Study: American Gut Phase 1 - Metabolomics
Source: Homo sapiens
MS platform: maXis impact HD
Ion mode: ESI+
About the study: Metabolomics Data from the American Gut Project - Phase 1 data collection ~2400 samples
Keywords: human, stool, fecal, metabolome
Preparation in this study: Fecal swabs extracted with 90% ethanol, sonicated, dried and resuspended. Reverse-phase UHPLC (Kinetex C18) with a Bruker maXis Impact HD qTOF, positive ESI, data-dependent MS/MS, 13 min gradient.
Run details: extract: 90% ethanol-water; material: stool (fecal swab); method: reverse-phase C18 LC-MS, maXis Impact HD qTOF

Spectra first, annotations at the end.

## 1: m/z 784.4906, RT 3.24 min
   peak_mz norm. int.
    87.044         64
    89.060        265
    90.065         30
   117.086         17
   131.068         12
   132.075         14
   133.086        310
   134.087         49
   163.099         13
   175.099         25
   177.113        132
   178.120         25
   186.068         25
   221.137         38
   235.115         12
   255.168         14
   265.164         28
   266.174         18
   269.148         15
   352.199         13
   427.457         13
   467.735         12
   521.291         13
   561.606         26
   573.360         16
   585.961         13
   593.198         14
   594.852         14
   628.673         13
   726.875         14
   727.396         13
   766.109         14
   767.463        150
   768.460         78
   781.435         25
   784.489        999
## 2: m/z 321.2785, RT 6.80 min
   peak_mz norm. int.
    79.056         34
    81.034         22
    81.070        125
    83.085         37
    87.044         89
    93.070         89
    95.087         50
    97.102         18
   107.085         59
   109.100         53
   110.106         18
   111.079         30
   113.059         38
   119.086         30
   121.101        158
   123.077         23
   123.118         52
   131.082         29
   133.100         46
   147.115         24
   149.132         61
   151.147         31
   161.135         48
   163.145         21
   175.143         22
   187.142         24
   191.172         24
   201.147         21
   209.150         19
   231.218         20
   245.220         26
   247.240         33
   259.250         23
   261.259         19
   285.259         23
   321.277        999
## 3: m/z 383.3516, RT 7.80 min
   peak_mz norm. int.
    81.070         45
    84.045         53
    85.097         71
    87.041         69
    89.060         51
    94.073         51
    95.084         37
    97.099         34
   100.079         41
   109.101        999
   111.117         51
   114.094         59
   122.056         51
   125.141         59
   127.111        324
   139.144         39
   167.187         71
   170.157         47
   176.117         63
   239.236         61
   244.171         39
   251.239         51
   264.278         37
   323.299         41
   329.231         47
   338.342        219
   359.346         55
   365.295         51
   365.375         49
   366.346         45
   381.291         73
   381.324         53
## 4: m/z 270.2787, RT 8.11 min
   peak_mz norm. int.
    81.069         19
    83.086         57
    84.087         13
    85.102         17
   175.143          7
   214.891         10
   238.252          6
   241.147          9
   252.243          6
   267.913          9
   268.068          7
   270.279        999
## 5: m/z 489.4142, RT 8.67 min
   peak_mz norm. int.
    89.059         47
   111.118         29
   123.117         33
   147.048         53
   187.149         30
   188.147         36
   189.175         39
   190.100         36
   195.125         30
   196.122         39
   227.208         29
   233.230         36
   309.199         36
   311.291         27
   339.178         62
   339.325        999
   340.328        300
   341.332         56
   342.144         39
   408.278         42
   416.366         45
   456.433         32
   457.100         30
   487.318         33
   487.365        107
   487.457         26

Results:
1 (784.4906): Composition C34H74NO18+; not identified further. Likely class: Organooxygen compounds. (p = 0.93).
Peak assignments: 784.489 = precursor; 768.460 = C33H70NO18+ (CH4 lost); 767.463 = C34H71O18+ (NH3 lost); 266.174 = C15H24NO3+; 265.164 = C12H25O6+; 221.137 = C10H21O5+; 177.113 = C8H17O4+; 133.086 = C6H13O3+; 89.060 = C4H9O2+; 87.044 = C4H7O2+
2 (321.2785): Composition C21H37O2+; not identified further. (p = 0.99).
Peak assignments: 321.277 = precursor; 247.240 = C18H31+ (C3H6O2 lost); 151.147 = C11H19+; 149.132 = C11H17+; 121.101 = C9H13+; 119.086 = C9H11+; 113.059 = C6H9O2+; 107.085 = C8H11+; 93.070 = C7H9+; 87.044 = C4H7O2+; 83.085 = C6H11+; 81.070 = C6H9+; 81.034 = C5H5O+
Structure candidates for C21H36O2 [M+H]+, most likely first: pregnanediol, CC(O)C1CCC2C3CCC4CC(O)CCC4(C)C3CCC12C, p=0.30; CC1(O)CCC2(C)C(CCC3C2CCC2(C)C3CCC2(C)O)C1, p=0.07; CC(O)C1CCC2C3CCC4(O)CCCCC4(C)C3CCC12C, p=0.04; something else, p=0.59
3 (383.3516): Composition C24H47O3+; not identified further.
Peak assignments: 239.236 = C16H31O+; 127.111 = C8H15O+; 111.117 = C8H15+; 109.101 = C8H13+; 81.070 = C6H9+
4 (270.2787): Composition C17H36NO+; not identified further. (p = 0.90).
Peak assignments: 270.279 = precursor; 238.252 = C16H32N+ (CH4O lost); 83.086 = C6H11+; 81.069 = C6H9+
5 (489.4142): Likely formula C28H56O6 ([M+H]+, ion C28H57O6+). Likely class: Fatty Acyls.
Peak assignments: 339.325 = C22H43O2+
Structure candidates for C28H56O6 [M+H]+, most likely first: CCCCCCCCCCCCCCCCCCCC(=O)OCCOCCOCCOCCO (in silico), p=0.14; CCCCCCCCC=CCCCCCCCCOCCOCCOCCOCCOCCO, p=0.03; something else, p=0.83
